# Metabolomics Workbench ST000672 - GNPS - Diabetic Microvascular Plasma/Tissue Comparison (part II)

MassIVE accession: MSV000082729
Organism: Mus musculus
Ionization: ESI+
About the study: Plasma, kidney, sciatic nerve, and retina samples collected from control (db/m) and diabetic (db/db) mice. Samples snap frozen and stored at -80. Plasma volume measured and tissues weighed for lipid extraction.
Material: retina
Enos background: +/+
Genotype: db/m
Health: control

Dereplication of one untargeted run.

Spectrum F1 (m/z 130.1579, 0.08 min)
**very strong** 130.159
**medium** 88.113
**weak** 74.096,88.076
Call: The ion is C8H20N+. Class: Organonitrogen compounds.
Peaks: 130.159 = precursor; 88.113 = C5H14N+ (C3H6 lost); 74.096 = C4H12N+ (C4H8 lost)

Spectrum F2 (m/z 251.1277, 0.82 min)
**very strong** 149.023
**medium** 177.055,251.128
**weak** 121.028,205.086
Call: Likely formula C14H18O4 ([M+H]+, ion C14H19O4+). Class: Benzene and substituted derivatives.
Peaks: 251.128 = precursor; 205.086 = C12H13O3+ (C2H6O lost); 177.055 = C10H9O3+ (C4H10O lost); 149.023 = C8H5O3+; 121.028 = C7H5O2+
Ranked candidates for C14H18O4 [M+H]+: 2-O-butyl 1-O-ethyl benzene-1,2-dicarboxylate, CCCCOC(=O)c1ccccc1C(=O)OCC (29%); something else (71%)

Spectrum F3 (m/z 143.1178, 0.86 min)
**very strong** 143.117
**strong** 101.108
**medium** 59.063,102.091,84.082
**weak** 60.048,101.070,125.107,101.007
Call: The ion is C7H15N2O+.
Peaks: 143.117 = precursor; 125.107 = C7H13N2+ (H2O lost); 102.091 = C5H12NO+ (C2H3N lost); 101.108 = C5H13N2+ (C2H2O lost); 101.070 = C4H9N2O+ (C3H6 lost); 84.082 = C5H10N+ (C2H5NO lost)

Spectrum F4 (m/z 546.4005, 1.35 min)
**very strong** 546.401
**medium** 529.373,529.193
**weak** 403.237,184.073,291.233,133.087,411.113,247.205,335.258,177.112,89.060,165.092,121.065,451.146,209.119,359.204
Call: Likely formula C29H52O8 ([M+NH4]+, ion C29H56NO8+). Class: Benzene and substituted derivatives.
Peaks: 546.401 = precursor; 529.373 = C29H53O8+ (NH3 lost); 291.233 = C19H31O2+; 247.205 = C17H27O+; 184.073 = C9H12O4+•; 165.092 = C10H13O2+; 121.065 = C8H9O+
Ranked candidates for C29H52O8 [M+NH4]+: CCCCCCC(C)(C)c1ccc(OCCOCCOCCOCCOCCOCCOCCO)cc1 (31%); CCCCCCCCCc1ccc(OCCOCCOCCOCCOCCOCCOCCO)cc1 (15%); CCC(C)CCC(CC)c1ccc(OCCOCCOCCOCCOCCOCCOCCO)cc1 (5%); CC(C)CCCCCCc1ccc(OCCOCCOCCOCCOCCOCCOCCO)cc1 (4%); something else (45%)

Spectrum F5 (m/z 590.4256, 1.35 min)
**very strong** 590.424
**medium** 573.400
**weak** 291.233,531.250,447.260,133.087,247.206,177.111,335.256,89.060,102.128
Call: Likely formula C31H56O9 ([M+NH4]+, ion C31H60NO9+). Class: Phenol ethers.
Peaks: 590.424 = precursor; 573.400 = C31H57O9+ (NH3 lost); 447.260 = C22H39O9+; 291.233 = C19H31O2+; 247.206 = C17H27O+
Ranked candidates for C31H56O9 [M+NH4]+: CCCCCCCCCc1ccc(OCCOCCOCCOCCOCCOCCOCCOCCO)cc1 (43%); CCCCCCC(C)(C)c1ccc(OCCOCCOCCOCCOCCOCCOCCOCCO)cc1 (11%); CCCCC(CCCC)c1ccc(OCCOCCOCCOCCOCCOCCOCCOCCO)cc1 (4%); CCC(C)CCC(CC)c1ccc(OCCOCCOCCOCCOCCOCCOCCOCCO)cc1 (4%); something else (38%)

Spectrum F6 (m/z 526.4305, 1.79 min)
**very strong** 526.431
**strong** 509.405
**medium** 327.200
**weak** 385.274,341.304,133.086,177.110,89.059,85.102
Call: Likely formula C27H56O8 ([M+NH4]+, ion C27H60NO8+). Class: Organooxygen compounds.
Peaks: 526.431 = precursor; 509.405 = C27H57O8+ (NH3 lost); 327.200 = C14H31O8+; 85.102 = C6H13+
Ranked candidates for C27H56O8 [M+NH4]+: CCCCCCCCCCCCCOCCOCCOCCOCCOCCOCCOCCO (38%); CC(C)CCCCCCCCCCOCCOCCOCCOCCOCCOCCOCCO (9%); something else (53%)

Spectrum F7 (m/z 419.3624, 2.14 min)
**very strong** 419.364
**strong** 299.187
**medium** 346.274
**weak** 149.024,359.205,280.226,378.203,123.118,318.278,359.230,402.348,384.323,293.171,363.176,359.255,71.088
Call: Unassigned.

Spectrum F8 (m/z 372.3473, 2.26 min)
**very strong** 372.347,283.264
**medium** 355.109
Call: The ion is C22H46NO3+.
Peaks: 372.347 = precursor; 283.264 = C18H35O2+ (C4H11NO lost)
Ranked candidates for C22H46NO3 [M]+: 2-hexadecanoyloxyethyl-(2-hydroxyethyl)-dimethylazanium, CCCCCCCCCCCCCCCC(=O)OCC[N+](C)(C)CCO (30%); something else (70%)

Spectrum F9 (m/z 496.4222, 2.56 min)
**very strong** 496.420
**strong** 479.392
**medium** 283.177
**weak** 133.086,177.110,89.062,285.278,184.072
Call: Likely formula C26H54O7 ([M+NH4]+, ion C26H58NO7+). Class: Organooxygen compounds.
Peaks: 496.420 = precursor; 479.392 = C26H55O7+ (NH3 lost); 283.177 = C12H27O7+
Ranked candidates for C26H54O7 [M+NH4]+: 3,6,9,12,15,18-Hexaoxadotriacontan-1-ol, CCCCCCCCCCCCCCOCCOCCOCCOCCOCCOCCO (30%); CCCCCCCCCCCCC(C)OCCOCCOCCOCCOCCOCCO (in silico) (7%); something else (63%)

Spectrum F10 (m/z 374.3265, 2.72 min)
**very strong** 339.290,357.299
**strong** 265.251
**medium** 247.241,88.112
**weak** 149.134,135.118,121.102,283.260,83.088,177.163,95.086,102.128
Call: The ion is C21H44NO4+. Class: Glycerolipids.
Peaks: 357.299 = C21H41O4+ (NH3 lost); 339.290 = C21H39O3+ (H2O + NH3 lost); 265.251 = C18H33O+; 247.241 = C18H31+; 177.163 = C13H21+; 149.134 = C11H17+; 121.102 = C9H13+; 95.086 = C7H11+

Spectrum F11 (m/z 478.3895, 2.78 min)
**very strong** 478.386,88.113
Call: The ion is C29H52NO4+.
Peaks: 478.386 = precursor; 88.113 = C5H14N+

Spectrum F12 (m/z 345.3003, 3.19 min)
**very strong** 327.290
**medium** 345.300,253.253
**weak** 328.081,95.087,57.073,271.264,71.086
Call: The ion is C20H41O4+. Class: Glycerolipids.
Peaks: 345.300 = precursor; 327.290 = C20H39O3+ (H2O lost); 271.264 = C17H35O2+ (C3H6O2 lost); 253.253 = C17H33O+ (C3H8O3 lost); 95.087 = C7H11+; 71.086 = C5H11+

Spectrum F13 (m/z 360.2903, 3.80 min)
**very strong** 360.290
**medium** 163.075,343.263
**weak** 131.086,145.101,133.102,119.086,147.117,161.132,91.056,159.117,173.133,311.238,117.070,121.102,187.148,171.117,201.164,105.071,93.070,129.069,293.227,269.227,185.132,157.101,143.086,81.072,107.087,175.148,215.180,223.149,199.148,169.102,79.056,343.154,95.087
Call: The ion is C23H38NO2+.
Peaks: 360.290 = precursor; 343.263 = C23H35O2+ (NH3 lost); 311.238 = C22H31O+ (CH7NO lost); 293.227 = C22H29+ (CH9NO2 lost); 269.227 = C20H29+ (C3H9NO2 lost); 215.180 = C16H23+; 201.164 = C15H21+; 199.148 = C15H19+; 187.148 = C14H19+; 185.132 = C14H17+; 175.148 = C13H19+; 173.133 = C13H17+; 171.117 = C13H15+; 169.102 = C13H13+; 163.075 = C10H11O2+; 161.132 = C12H17+; 159.117 = C12H15+; 157.101 = C12H13+; 147.117 = C11H15+; 145.101 = C11H13+; 143.086 = C11H11+; 133.102 = C10H13+; 131.086 = C10H11+; 129.069 = C10H9+; 121.102 = C9H13+; 119.086 = C9H11+; 117.070 = C9H9+; 107.087 = C8H11+; 95.087 = C7H11+; 93.070 = C7H9+

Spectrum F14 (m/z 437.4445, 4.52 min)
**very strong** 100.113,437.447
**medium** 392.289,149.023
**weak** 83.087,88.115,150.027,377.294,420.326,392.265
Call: Likely formula C28H56N2O ([M+H]+, ion C28H57N2O+).
Peaks: 437.447 = precursor; 100.113 = C6H14N+; 83.087 = C6H11+

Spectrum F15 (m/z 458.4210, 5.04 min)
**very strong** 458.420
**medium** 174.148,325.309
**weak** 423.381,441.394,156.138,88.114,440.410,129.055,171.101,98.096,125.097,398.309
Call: The ion is C27H56NO4+. Class: Fatty Acyls.
Peaks: 458.420 = precursor; 441.394 = C27H53O4+ (NH3 lost); 440.410 = C27H54NO3+ (H2O lost); 423.381 = C27H51O3+ (H2O + NH3 lost); 325.309 = C21H41O2+; 174.148 = C9H20NO2+; 171.101 = C9H15O3+; 156.138 = C9H18NO+; 129.055 = C6H9O3+; 125.097 = C8H13O+; 98.096 = C6H12N+

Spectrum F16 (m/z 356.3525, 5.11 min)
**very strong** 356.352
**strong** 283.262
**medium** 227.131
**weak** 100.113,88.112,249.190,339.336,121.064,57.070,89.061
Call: The ion is C22H46NO2+. Class: Fatty Acyls.
Peaks: 356.352 = precursor; 283.262 = C18H35O2+ (C4H11N lost); 100.113 = C6H14N+; 88.112 = C5H14N+; 57.070 = C4H9+
Ranked candidates for C22H45NO2 [M+H]+: 2-(diethylamino)ethyl hexadecanoate, CCCCCCCCCCCCCCCC(=O)OCCN(CC)CC (48%); 6-aminohexyl hexadecanoate, CCCCCCCCCCCCCCCC(=O)OCCCCCCN (6%); CCCCCCCCCCCCCCCC(=O)OCCNCC(C)C (in silico) (3%); something else (43%)

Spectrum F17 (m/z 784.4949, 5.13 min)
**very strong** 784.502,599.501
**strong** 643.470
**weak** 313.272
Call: PE 40:10, C45H70NO8P, [M+H]+; phosphatidylethanolamine by its class-specific fragments.
Peaks: 599.501 = C39H67O4+; 313.272 = C19H37O3+

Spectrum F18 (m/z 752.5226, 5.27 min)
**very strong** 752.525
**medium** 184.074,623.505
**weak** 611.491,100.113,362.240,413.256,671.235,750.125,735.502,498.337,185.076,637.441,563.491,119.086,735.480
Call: Fragments are those of a phosphatidylcholine. Mass fits PC 34:5, C42H74NO8P, as [M+H]+.
Peaks: 752.525 = precursor; 637.441 = C40H62O4P+; 498.337 = C27H49NO5P+; 184.074 = C5H15NO4P+; 119.086 = C9H11+; 100.113 = C6H14N+
